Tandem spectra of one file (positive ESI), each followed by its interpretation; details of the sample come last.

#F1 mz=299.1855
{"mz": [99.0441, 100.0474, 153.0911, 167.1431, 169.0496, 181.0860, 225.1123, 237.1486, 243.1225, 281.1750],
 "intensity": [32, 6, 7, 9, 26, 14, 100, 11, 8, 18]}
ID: Composition C16H27O5+; not identified further. (p = 0.97). RT = 552 s

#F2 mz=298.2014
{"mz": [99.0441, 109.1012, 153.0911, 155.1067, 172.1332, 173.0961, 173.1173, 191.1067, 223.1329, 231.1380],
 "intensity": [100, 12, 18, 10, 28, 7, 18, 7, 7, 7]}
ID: Composition C16H28NO4+; not identified further. (p = 0.99). RT = 552 s

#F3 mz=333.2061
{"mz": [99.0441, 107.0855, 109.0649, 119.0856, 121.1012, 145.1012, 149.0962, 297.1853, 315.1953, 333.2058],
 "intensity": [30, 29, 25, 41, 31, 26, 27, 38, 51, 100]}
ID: Composition C20H29O4+; not identified further. (p = 0.99). RT = 553 s

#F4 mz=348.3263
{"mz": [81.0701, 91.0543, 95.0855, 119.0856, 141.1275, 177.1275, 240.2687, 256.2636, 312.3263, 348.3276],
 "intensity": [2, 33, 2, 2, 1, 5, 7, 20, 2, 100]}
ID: Composition C23H42NO+; not identified further. Likely class: Benzene and substituted derivatives. (p = 1.00). RT = 554 s

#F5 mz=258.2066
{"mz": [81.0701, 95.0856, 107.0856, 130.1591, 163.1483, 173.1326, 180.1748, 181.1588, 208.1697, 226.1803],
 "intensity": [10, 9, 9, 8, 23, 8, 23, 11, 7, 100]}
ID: Composition C14H28NO3+; not identified further. Likely class: Fatty Acyls. (p = 1.00). RT = 556 s

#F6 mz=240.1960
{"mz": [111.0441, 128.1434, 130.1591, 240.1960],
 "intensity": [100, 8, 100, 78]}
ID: Composition C14H26NO2+; not identified further. (p = 1.00). RT = 558 s

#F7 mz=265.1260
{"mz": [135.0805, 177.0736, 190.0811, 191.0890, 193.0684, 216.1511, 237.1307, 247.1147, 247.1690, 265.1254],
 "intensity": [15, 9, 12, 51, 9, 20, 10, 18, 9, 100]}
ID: Ion formula probably C15H21O2S+. (p = 0.73). RT = 559 s

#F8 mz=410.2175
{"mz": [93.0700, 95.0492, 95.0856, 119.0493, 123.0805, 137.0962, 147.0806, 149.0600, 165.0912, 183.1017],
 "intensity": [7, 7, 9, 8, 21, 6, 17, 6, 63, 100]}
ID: Ion C21H32NO7+, likely [M+NH4]+ of C21H28O7; structure open. (p = 0.98). RT = 560 s

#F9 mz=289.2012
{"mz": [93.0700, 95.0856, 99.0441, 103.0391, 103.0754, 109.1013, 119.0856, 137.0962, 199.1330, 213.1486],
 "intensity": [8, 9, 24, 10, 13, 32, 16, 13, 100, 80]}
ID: Ion C15H29O5+, likely [M+H]+ of C15H28O5; structure open. (p = 0.94). RT = 562 s

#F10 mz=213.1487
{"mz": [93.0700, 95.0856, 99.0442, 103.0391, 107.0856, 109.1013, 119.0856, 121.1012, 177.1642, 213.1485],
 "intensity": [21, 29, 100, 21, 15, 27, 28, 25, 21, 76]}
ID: Composition C12H21O3+; not identified further. (p = 1.00). RT = 562 s

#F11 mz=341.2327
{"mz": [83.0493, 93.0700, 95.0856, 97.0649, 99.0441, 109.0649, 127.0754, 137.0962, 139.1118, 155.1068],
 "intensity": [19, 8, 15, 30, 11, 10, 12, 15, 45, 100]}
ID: Fragment formulas: 155.1068 C9H15O2+, 139.1118 C9H15O+, 97.0649 C6H9O+. Composition C19H33O5+; not identified further. (p = 0.91). RT = 563 s

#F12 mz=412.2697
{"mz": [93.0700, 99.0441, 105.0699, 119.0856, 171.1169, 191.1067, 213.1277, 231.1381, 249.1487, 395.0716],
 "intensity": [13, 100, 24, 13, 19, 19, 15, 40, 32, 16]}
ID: Ion C22H38NO6+, likely [M+NH4]+ of C22H34O6; structure open. (p = 0.91). RT = 563 s

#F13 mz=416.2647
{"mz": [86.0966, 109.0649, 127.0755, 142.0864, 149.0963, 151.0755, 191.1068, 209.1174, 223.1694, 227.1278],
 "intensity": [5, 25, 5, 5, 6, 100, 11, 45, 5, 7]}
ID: Ion C21H38NO7+, likely [M+NH4]+ of C21H34O7; structure open. (p = 0.97). RT = 564 s

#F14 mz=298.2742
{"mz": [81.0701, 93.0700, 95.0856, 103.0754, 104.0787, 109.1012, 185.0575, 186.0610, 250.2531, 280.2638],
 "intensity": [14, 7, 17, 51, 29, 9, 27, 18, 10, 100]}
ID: Ion C18H36NO2+, likely [M+H]+ of C18H35NO2; structure open. (p = 0.85). RT = 569 s

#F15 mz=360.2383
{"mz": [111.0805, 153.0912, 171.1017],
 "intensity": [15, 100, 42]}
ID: Ion formula probably C18H34NO6+. (p = 0.86). RT = 571 s

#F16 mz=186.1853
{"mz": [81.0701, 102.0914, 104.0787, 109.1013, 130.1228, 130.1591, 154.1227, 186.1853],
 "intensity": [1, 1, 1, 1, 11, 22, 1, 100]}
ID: Ion C11H24NO+, likely [M+H]+ of C11H23NO; structure open. (p = 0.99). RT = 571 s.
Possible structures for C11H23NO [M+H]+ (probability): N,N-dibutylpropanamide, CCCCN(CCCC)C(=O)CC (0.20) | something else (0.80)

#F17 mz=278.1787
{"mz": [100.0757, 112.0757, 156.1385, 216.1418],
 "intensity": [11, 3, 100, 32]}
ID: Fragments: 216.1418 C11H22NOS+, 156.1385 C9H18NO+, 100.0757 C5H10NO+. Ion C13H28NO3S+, likely [M+H]+ of C13H27NO3S; structure open. (p = 0.74). RT = 572 s.
Possible structures for C13H27NO3S [M+H]+ (probability): CCCCN(CCCC)C(=O)SCCOCCO (in silico) (0.12) | something else (0.88)

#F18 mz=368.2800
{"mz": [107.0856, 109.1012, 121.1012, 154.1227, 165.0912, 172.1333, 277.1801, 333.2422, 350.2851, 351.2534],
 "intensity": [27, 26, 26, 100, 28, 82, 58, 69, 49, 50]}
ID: Assigned ions: 333.2422 C21H33O3+, 172.1333 C9H18NO2+, 154.1227 C9H16NO+. Composition C21H38NO4+; not identified further. (p = 1.00). RT = 574 s

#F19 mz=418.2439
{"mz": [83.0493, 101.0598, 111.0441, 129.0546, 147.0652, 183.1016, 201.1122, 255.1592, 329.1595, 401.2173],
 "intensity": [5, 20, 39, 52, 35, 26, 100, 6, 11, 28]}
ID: Level 3: C20H32O8 | [M+NH4]+ | (AA-BD)2 cylic or isomer | O=C1CCCCC(=O)OCCCCOC(=O)CCCCC(=O)OCCCCO1. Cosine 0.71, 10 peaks. RT = 576 s

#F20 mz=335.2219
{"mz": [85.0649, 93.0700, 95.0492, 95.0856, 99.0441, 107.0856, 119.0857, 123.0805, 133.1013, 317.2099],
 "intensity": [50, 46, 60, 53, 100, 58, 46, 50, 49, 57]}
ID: Assigned ions: 133.1013 C10H13+, 107.0856 C8H11+, 99.0441 C5H7O2+, 95.0856 C7H11+, 95.0492 C6H7O+, 85.0649 C5H9O+. Composition C20H31O4+; not identified further. (p = 1.00). RT = 577 s

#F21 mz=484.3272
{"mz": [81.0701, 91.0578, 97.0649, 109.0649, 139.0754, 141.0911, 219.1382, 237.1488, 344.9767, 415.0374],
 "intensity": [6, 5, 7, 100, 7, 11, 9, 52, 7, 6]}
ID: Ion C26H46NO7+, likely [M+NH4]+ of C26H42O7; structure open. (p = 0.98). RT = 578 s

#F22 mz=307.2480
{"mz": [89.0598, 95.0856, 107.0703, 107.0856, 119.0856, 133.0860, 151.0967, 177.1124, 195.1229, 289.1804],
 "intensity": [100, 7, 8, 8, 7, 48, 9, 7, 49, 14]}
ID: Ion C16H35O5+, likely [M+H]+ of C16H34O5; structure open. Likely class: Organooxygen compounds. (p = 0.97). RT = 578 s.
Possible structures for C16H34O5 [M+H]+ (probability): CCCCCCCCOCCOCCOCCOCCO (0.28) | something else (0.72)

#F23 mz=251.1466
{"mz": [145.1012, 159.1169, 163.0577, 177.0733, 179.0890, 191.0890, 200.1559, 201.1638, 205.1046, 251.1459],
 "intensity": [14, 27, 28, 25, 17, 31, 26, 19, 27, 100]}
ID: Ion formula probably C15H23OS+. (p = 0.76). RT = 583 s

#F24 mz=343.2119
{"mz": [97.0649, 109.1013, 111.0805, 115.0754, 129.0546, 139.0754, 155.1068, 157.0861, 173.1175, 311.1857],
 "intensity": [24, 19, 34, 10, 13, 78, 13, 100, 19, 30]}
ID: Composition C18H31O6+; not identified further. (p = 0.99). RT = 583 s

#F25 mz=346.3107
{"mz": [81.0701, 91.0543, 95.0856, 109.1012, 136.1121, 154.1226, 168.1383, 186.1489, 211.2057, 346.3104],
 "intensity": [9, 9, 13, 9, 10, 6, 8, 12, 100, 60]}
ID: Ion C23H40NO+, likely [M+H]+ of C23H39NO; structure open. (p = 0.74). RT = 583 s

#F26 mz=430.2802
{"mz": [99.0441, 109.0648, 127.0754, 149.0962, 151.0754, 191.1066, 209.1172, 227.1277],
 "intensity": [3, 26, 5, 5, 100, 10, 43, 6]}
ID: Fragment formulas: 227.1277 C12H19O4+, 209.1172 C12H17O3+, 191.1066 C12H15O2+, 151.0754 C9H11O2+, 127.0754 C7H11O2+, 109.0648 C7H9O+. Composition C22H40NO7+; not identified further. (p = 0.97). RT = 589 s

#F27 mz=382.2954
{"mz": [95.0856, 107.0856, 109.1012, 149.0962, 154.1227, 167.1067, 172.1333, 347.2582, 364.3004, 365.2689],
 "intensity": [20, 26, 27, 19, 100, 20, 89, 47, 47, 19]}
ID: Peaks explained: 347.2582 C22H35O3+, 172.1333 C9H18NO2+, 154.1227 C9H16NO+, 109.1012 C8H13+, 107.0856 C8H11+, 95.0856 C7H11+. Composition C22H40NO4+; not identified further. (p = 1.00). RT = 594 s

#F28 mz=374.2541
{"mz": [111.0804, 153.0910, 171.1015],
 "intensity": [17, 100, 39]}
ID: Composition C19H36NO6+; not identified further. (p = 0.98). RT = 596 s

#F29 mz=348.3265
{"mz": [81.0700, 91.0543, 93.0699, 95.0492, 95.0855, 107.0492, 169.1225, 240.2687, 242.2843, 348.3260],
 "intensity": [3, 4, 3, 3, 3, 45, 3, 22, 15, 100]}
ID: Assigned ions: 242.2843 C16H36N+, 240.2687 C16H34N+, 107.0492 C7H7O+, 91.0543 C7H7+. Composition C23H42NO+; not identified further. (p = 0.99). RT = 596 s

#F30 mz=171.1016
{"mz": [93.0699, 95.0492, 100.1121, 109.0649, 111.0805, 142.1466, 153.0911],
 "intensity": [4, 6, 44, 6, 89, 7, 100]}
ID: Fragment formulas: 153.0911 C9H13O2+, 111.0805 C7H11O+. Composition C9H15O3+; not identified further. (p = 1.00) Possibly an in-source product of F28. RT = 598 s

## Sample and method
Source given for the study: environmental samples
Mass spectrometer: Q Exactive
Study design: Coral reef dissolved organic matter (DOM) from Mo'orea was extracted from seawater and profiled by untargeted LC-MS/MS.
Setting: coral reef, Mo'orea
Material: seawater DOM (PPL extract)
Method: Q Exactive LC-MS/MS, PPL extract
Data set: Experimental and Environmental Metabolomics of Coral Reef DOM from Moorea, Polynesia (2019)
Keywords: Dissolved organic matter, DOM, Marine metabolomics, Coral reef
